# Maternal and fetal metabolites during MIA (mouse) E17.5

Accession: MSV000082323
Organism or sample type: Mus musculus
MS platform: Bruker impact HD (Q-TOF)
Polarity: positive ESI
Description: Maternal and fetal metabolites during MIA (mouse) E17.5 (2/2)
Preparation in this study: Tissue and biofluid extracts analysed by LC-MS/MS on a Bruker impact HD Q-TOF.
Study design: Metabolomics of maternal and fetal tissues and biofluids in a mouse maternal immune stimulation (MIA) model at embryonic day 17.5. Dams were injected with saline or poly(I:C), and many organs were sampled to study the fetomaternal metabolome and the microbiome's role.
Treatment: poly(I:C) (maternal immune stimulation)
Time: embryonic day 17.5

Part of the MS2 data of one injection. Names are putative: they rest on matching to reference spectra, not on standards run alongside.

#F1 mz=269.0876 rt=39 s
137.0465 999 C5H5N4O+
136.0616 180 C4H10NO4+
152.0560 133 C4H10NO5+
110.0720 104 C5H8N3+
138.0480 104
137.0865 83
226.9679 79
189.1005 68
235.0646 65
160.0966 61
ID: C10H13N4O5+; most likely C10H12N4O5 as [M+H]+. No structure assigned.
Possible structures for C10H12N4O5 [M+H]+ (probability): Allopurinol riboside, OCC1OC(n2ncc3c(O)ncnc32)C(O)C1O 34% | not listed 66%

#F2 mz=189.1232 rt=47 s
189.1232 999 C8H17N2O3+ (precursor)
86.0971 507 C5H12N+
132.1015 270 C6H14NO2+
142.1263 264
143.1186 188 C7H15N2O+
159.9674 95
171.1108 95
98.9674 92
166.9749 80
118.0904 77
ID: C8H17N2O3+; most likely C8H16N2O3 as [M+H]+. No structure assigned.
Possible structures for C8H16N2O3 [M+H]+ (probability): Gly-Leu, CC(C)CC(NC(=O)CN)C(=O)O 43% | H-Gly-NLE-OH, CCCCC(NC(=O)CN)C(=O)O 6% | Gly-Ile, CCC(C)C(NC(=O)CN)C(=O)O 4% | not listed 47%

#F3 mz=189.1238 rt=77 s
189.1235 999 C8H17N2O3+ (precursor)
143.1171 909 C7H15N2O+
132.1014 689 C6H14NO2+
171.1105 241
86.0972 183 C5H12N+
144.1263 80
113.9653 58
166.0446 58
131.9772 56
102.9557 53
ID: C8H17N2O3+; most likely C8H16N2O3 as [M+H]+. No structure assigned. Class: Carboxylic acids and derivatives.
Possible structures for C8H16N2O3 [M+H]+ (probability): Gly-Ile, CCC(C)C(NC(=O)CN)C(=O)O 17% | not listed 83%

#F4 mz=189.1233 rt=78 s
189.1237 999 C8H17N2O3+ (precursor)
143.1167 919 C7H15N2O+
132.1019 544 C6H14NO2+
86.0980 446
133.1046 77
126.0544 66 C6H8NO2+
156.1066 60
110.0709 57
99.0919 53 C5H11N2+
166.0843 49
ID: C8H17N2O3+; most likely C8H16N2O3 as [M+H]+. No structure assigned.
Possible structures for C8H16N2O3 [M+H]+ (probability): Gly-Ile, CCC(C)C(NC(=O)CN)C(=O)O 7% | Gly-Leu, CC(C)CC(NC(=O)CN)C(=O)O 7% | not listed 86%

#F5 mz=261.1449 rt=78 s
243.1346 999 C11H19N2O4+
86.0968 471 C5H12N+
84.0449 399 C4H6NO+
132.1012 369 C6H14NO2+
197.1274 353 C10H17N2O2+
244.1354 326
242.1476 312
261.1439 229 C11H21N2O5+ (precursor)
129.0671 148 C5H9N2O2+
102.0537 110
ID: C11H21N2O5+; most likely C11H20N2O5 as [M+H]+. No structure assigned.
Possible structures for C11H20N2O5 [M+H]+ (probability): glutamylisoleucine, CCC(C)C(NC(=O)C(N)CCC(=O)O)C(=O)O 43% | Glu-Leu, CC(C)CC(NC(=O)C(N)CCC(=O)O)C(=O)O 3% | gamma-Glu-Ile, CCC(C)C(NC(=O)CCC(N)C(=O)O)C(=O)O 3% | not listed 51%

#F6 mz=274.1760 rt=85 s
157.1328 999 C8H17N2O+
185.1290 788 C9H17N2O2+
86.0974 619 C5H12N+
274.1736 367 C12H24N3O4+ (precursor)
186.1304 241
129.1021 213 C6H13N2O+
84.0436 202 C4H6NO+
158.1359 167
241.1161 126
110.0691 108
ID: C12H24N3O4+; most likely C12H23N3O4 as [M+H]+. No structure assigned.
Possible structures for C12H23N3O4 [M+H]+ (probability): Ala-Leu-Ala, CC(C)CC(NC(=O)C(C)N)C(=O)NC(C)C(=O)O 20% | Leu-Ala-Ala, CC(C)CC(N)C(=O)NC(C)C(=O)NC(C)C(=O)O 19% | Ile-Ala-Ala, CCC(C)C(N)C(=O)NC(C)C(=O)NC(C)C(=O)O 11% | Ala-Ile-Ala, CCC(C)C(NC(=O)C(C)N)C(=O)NC(C)C(=O)O 4% | not listed 46%

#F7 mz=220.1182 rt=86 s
220.1176 999 C9H18NO5+ (precursor)
202.1082 124 C9H16NO4+
86.0963 103 C5H12N+
184.0958 101 C9H14NO3+
132.1030 93 C6H14NO2+
124.0742 92
120.0810 82 C8H10N+
90.0562 68 C3H8NO2+
201.1252 66
98.0264 65
ID: The ion is C9H18NO5+.
Possible structures for C9H17NO5 [M+H]+ (probability): pantothenic acid, CC(C)(CO)C(O)C(=O)NCCC(=O)O 25% | Hyacinthacine c4, CC1C(O)C(O)C2C(O)C(O)C(CO)N12 7% | Hyacinthacine c2, OCC1CC(O)C2C(O)C(O)C(CO)N12 4% | not listed 64%

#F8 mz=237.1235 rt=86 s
120.0800 999 C8H10N+
237.1247 328 C12H17N2O3+ (precursor)
220.1302 130
121.0854 116
86.0977 101 C5H12N+
130.0872 78 C6H12NO2+
110.0721 70
187.1071 68 C8H15N2O3+
132.0821 60 C9H10N+
84.0801 59 C5H10N+
ID: The ion is C12H17N2O3+.

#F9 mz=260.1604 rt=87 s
86.0972 999 C5H12N+
132.1026 612 C6H14NO2+
260.1593 369 C11H22N3O4+ (precursor)
101.0720 300 C4H9N2O+
243.1358 268 C11H19N2O4+
129.0665 219 C5H9N2O2+
87.0990 172
130.0867 169 C6H12NO2+
203.1405 158 C9H19N2O3+
258.1686 153
ID: C11H22N3O4+; most likely C11H21N3O4 as [M+H]+. No structure assigned.

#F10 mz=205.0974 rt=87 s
188.0710 999 C11H10NO2+
146.0599 513 C9H8NO+
205.0966 476 C11H13N2O2+ (precursor)
118.0657 164 C8H8N+
144.0813 102 C10H10N+
189.0785 100
143.0721 83
132.0814 70 C9H10N+
170.0631 66
142.0657 58 C10H8N+
ID: Putatively Tryptophan (C11H12N2O2, [M+H]+): NC(Cc1c[nH]c2ccccc12)C(=O)O The isomer O=C(O)CNCc1c[nH]c2ccccc12 fits about as well.

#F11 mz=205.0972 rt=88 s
188.0698 999 C11H10NO2+
146.0602 419 C9H8NO+
205.0955 364 C11H13N2O2+ (precursor)
189.0749 124
144.0807 103 C10H10N+
118.0652 95 C8H8N+
120.0812 81
142.0660 73 C10H8N+
132.0820 61 C9H10N+
159.0911 37 C10H11N2+
ID: Level 2: Tryptophan | C11H12N2O2 | [M+H]+ | NC(Cc1c[nH]c2ccccc12)C(=O)O Could also be O=C(O)CNCc1c[nH]c2ccccc12.

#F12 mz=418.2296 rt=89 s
204.0982 999 C7H14N3O4+
418.2283 854 C17H32N5O7+ (precursor)
187.1446 729 C9H19N2O2+
215.1404 255 C10H19N2O3+
187.0713 245 C7H11N2O4+
170.0451 180
329.1805 158 C14H25N4O5+
401.2019 142 C17H29N4O7+
86.0968 121 C5H12N+
87.0559 119 C3H7N2O+
ID: C17H32N5O7+; most likely C17H31N5O7 as [M+H]+. No structure assigned. Class: Polypeptides.
Possible structures for C17H31N5O7 [M+H]+ (probability): CC(C)CC(NC(=O)C(N)C(C)O)C(=O)NC(CC(N)=O)C(=O)NC(C)C(=O)O (in silico) 10% | CCC(C)C(NC(=O)C(N)C(C)O)C(=O)NC(CC(N)=O)C(=O)NC(C)C(=O)O (in silico) 4% | not listed 86%

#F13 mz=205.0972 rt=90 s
188.0708 999 C11H10NO2+
205.0975 256 C11H13N2O2+ (precursor)
146.0604 202 C9H8NO+
144.0803 91 C10H10N+
189.0736 80
159.0927 79 C10H11N2+
120.0812 74
118.0658 56 C8H8N+
132.0813 52 C9H10N+
147.1129 38
ID: Tryptophan, C11H12N2O2, [M+H]+, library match (level 2). SMILES NC(Cc1c[nH]c2ccccc12)C(=O)O The spectrum does not separate it from O=C(O)CNCc1c[nH]c2ccccc12.

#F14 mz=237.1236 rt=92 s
166.0868 999 C9H12NO2+
237.1241 839 C12H17N2O3+ (precursor)
120.0820 383 C8H10N+
191.1183 152 C11H15N2O+
86.0969 148 C5H12N+
167.0894 94
147.1132 90
129.1028 42 C6H13N2O+
110.0681 39
192.0668 39
ID: The ion is C12H17N2O3+.

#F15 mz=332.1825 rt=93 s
86.0971 999 C5H12N+
187.1084 992 C8H15N2O3+
201.0858 832 C8H13N2O4+
332.1816 700 C14H26N3O6+ (precursor)
132.1024 669 C6H14NO2+
213.1594 641 C11H21N2O2+
173.0920 593 C7H13N2O3+
215.1047 558
185.1637 469 C10H21N2O+
217.1181 410 C9H17N2O4+
ID: C14H26N3O6+; most likely C14H25N3O6 as [M+H]+. No structure assigned.

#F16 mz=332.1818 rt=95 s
201.0877 999 C8H13N2O4+
215.1028 647 C9H15N2O4+
132.1028 582 C6H14NO2+
173.0916 536 C7H13N2O3+
332.1809 513 C14H26N3O6+ (precursor)
187.1078 427 C8H15N2O3+
330.2008 402
314.1704 396 C14H24N3O5+
102.0541 311 C4H8NO2+
189.1251 304 C8H17N2O3+
ID: C14H26N3O6+; most likely C14H25N3O6 as [M+H]+. No structure assigned.

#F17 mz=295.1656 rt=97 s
86.0969 999 C5H12N+
136.0761 976 C8H10NO+
295.1672 900 C15H23N2O4+ (precursor)
120.0804 171 C8H10N+
166.0878 164 C9H12NO2+
182.0818 114
119.0498 112 C8H7O+
137.0778 110
165.0549 104
129.1002 102
ID: Formula C15H22N2O4, ion [M+H]+. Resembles H-Tyr-Leu-OH (CC(C)CC(NC(=O)C(N)Cc1ccc(O)cc1)C(=O)O) but not peak for peak; possibly an isomer.

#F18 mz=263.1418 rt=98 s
120.0830 999 C5H14NS+
86.0968 809 C5H12N+
263.1411 690 C11H23N2O3S+ (precursor)
104.0538 338 C4H10NS+
87.1007 164
169.1344 140 C9H17N2O+
129.1018 137 C6H13N2O+
110.0974 109 C7H12N+
156.0783 106
172.1192 104
ID: C11H23N2O3S+; most likely C11H22N2O3S as [M+H]+. No structure assigned.

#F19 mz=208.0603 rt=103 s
162.0550 999 C9H8NO2+
208.0603 566 C10H10NO4+ (precursor)
190.0505 138 C10H8NO3+
163.0570 102
ID: C10H10NO4+; most likely C10H9NO4 as [M+H]+. No structure assigned.
Possible structures for C10H9NO4 [M+H]+ (probability): 2-(6-hydroxy-2-oxo-1,3-dihydroindol-3-yl)acetic acid, O=C(O)CC1C(=O)Nc2cc(O)ccc21 8% | 2-(7-hydroxy-2-oxo-1,3-dihydroindol-3-yl)acetic acid, O=C(O)CC1C(=O)Nc2c(O)cccc21 7% | 2-(5-hydroxy-2-oxo-1,3-dihydroindol-3-yl)acetic acid, O=C(O)CC1C(=O)Nc2ccc(O)cc21 (in silico) 5% | not listed 80%

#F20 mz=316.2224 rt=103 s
86.0975 999 C5H12N+
201.1233 493 C9H17N2O3+
173.1291 482 C8H17N2O2+
199.1428 463 C10H19N2O2+
227.1769 355 C12H23N2O2+
171.1491 350 C9H19N2O+
316.2210 344 C15H30N3O4+ (precursor)
199.1826 173
130.0847 171
129.1014 162 C6H13N2O+
ID: C15H30N3O4+; most likely C15H29N3O4 as [M+H]+. No structure assigned.

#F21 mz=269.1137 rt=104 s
178.0848 999
134.0959 994 C9H12N+
269.1137 842 C12H17N2O5+ (precursor)
205.0959 819 C11H13N2O2+
223.1078 290 C11H15N2O3+
161.1055 240
160.0777 236
86.0988 208
129.1004 170
197.1348 160
ID: C12H17N2O5+; most likely C12H16N2O5 as [M+H]+. No structure assigned.
Possible structures for C12H16N2O5 [M+H]+ (probability): NC(CCCCn1c(C=O)ccc1C(=O)O)C(=O)O (in silico) 18% | not listed 82%

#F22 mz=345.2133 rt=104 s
214.1178 999 C9H16N3O3+
86.0966 699 C5H12N+
186.1252 609
200.1389 501 C9H18N3O2+
227.1765 448 C12H23N2O2+
228.1347 446 C10H18N3O3+
215.1364 433
141.1037 353 C7H13N2O+
345.2090 305
169.0991 227
ID: C15H29N4O5+; most likely C15H28N4O5 as [M+H]+. No structure assigned.
Possible structures for C15H28N4O5 [M+H]+ (probability): Asn-Val-Ile, CCC(C)C(NC(=O)C(NC(=O)C(N)CC(N)=O)C(C)C)C(=O)O 7% | Asn-Val-Leu, CC(C)CC(NC(=O)C(NC(=O)C(N)CC(N)=O)C(C)C)C(=O)O 5% | Asn-Ile-Val, CCC(C)C(NC(=O)C(N)CC(N)=O)C(=O)NC(C(=O)O)C(C)C 3% | not listed 85%

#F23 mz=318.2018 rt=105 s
159.1132 999 C7H15N2O2+
173.1288 742 C8H17N2O2+
86.0967 508 C5H12N+
201.1231 508 C9H17N2O3+
187.1075 502 C8H15N2O3+
318.2030 226 C14H28N3O5+ (precursor)
120.0802 179 C8H10N+
84.0824 143
199.1812 123 C11H23N2O+
199.1412 111
ID: C14H28N3O5+; most likely C14H27N3O5 as [M+H]+. No structure assigned.
Possible structures for C14H27N3O5 [M+H]+ (probability): Ser-Val-Ile, CCC(C)C(NC(=O)C(NC(=O)C(N)CO)C(C)C)C(=O)O 12% | Ser-Val-Leu, CC(C)CC(NC(=O)C(NC(=O)C(N)CO)C(C)C)C(=O)O 6% | not listed 82%

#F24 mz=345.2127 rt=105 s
186.1238 999 C8H16N3O2+
214.1166 681
86.0967 449 C5H12N+
227.1751 403 C12H23N2O2+
199.1779 305
169.0964 280 C8H13N2O2+
345.2100 270 C15H29N4O5+ (precursor)
215.1404 221 C10H19N2O3+
120.0823 220
141.1021 202 C7H13N2O+
ID: C15H29N4O5+; most likely C15H28N4O5 as [M+H]+. No structure assigned.
Possible structures for C15H28N4O5 [M+H]+ (probability): Asn-Val-Ile, CCC(C)C(NC(=O)C(NC(=O)C(N)CC(N)=O)C(C)C)C(=O)O 7% | Asn-Val-Leu, CC(C)CC(NC(=O)C(NC(=O)C(N)CC(N)=O)C(C)C)C(=O)O 5% | Asn-Ile-Val, CCC(C)C(NC(=O)C(N)CC(N)=O)C(=O)NC(C(=O)O)C(C)C 3% | not listed 85%

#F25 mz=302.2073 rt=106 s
185.1284 999 C9H17N2O2+
157.1333 917 C8H17N2O+
86.0967 563 C5H12N+
302.2076 267 C14H28N3O4+ (precursor)
186.1289 124
200.1385 99 C9H18N3O2+
147.1124 95 C6H15N2O2+
158.1366 93
116.0700 89 C5H10NO2+
201.1246 84 C9H17N2O3+
ID: C14H28N3O4+; most likely C14H27N3O4 as [M+H]+. No structure assigned.
Possible structures for C14H27N3O4 [M+H]+ (probability): Ala-Ile-Val, CCC(C)C(NC(=O)C(C)N)C(=O)NC(C(=O)O)C(C)C 6% | Ala-Leu-Val, CC(C)CC(NC(=O)C(C)N)C(=O)NC(C(=O)O)C(C)C 4% | not listed 90%

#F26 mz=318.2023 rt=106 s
187.1084 999 C8H15N2O3+
159.1124 961 C7H15N2O2+
86.0978 266 C5H12N+
318.2000 261 C14H28N3O5+ (precursor)
132.1019 258 C6H14NO2+
173.1293 165 C8H17N2O2+
201.1244 155 C9H17N2O3+
199.1797 141 C11H23N2O+
227.1736 123
136.0757 79 C8H10NO+
ID: C14H28N3O5+; most likely C14H27N3O5 as [M+H]+. No structure assigned.
Possible structures for C14H27N3O5 [M+H]+ (probability): Ser-Val-Ile, CCC(C)C(NC(=O)C(NC(=O)C(N)CO)C(C)C)C(=O)O 12% | Ser-Val-Leu, CC(C)CC(NC(=O)C(NC(=O)C(N)CO)C(C)C)C(=O)O 6% | not listed 82%

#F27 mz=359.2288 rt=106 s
359.2265 999 C16H31N4O5+ (precursor)
86.0963 745 C5H12N+
341.2191 735 C16H29N4O4+
342.2040 536 C16H28N3O5+
132.1024 503 C6H14NO2+
118.0868 480 C5H12NO2+
200.1401 369 C9H18N3O2+
183.1111 365
182.1269 312
196.1442 310 C10H18N3O+
ID: C16H31N4O5+; most likely C16H30N4O5 as [M+H]+. No structure assigned.

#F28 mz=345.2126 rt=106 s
186.1234 999 C8H16N3O2+
86.0974 984 C5H12N+
345.2118 908 C15H29N4O5+ (precursor)
214.1187 636 C9H16N3O3+
200.1418 555
228.1310 474
201.1254 424
120.0812 401 C8H10N+
227.1759 391 C12H23N2O2+
327.2031 356 C15H27N4O4+
ID: C15H29N4O5+; most likely C15H28N4O5 as [M+H]+. No structure assigned.

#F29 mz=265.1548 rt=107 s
265.1541 999 C14H21N2O3+ (precursor)
166.0861 419 C9H12NO2+
120.0806 189 C8H10N+
86.0950 68
219.1497 40 C13H19N2O+
247.1415 36
177.0541 35 C10H9O3+
121.0819 34
263.1400 33
246.0979 27
ID: C14H21N2O3+; most likely C14H20N2O3 as [M+H]+. No structure assigned.
Possible structures for C14H20N2O3 [M+H]+ (probability): Valylphenylalanine, CC(C)C(N)C(=O)NC(Cc1ccccc1)C(=O)O 30% | not listed 70%

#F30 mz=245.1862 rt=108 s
245.1860 999 C12H25N2O3+ (precursor)
86.0970 723 C5H12N+
199.1807 111 C11H23N2O+
87.1001 42
132.1022 42 C6H14NO2+
ID: The ion is C12H25N2O3+. May be an in-source fragment.
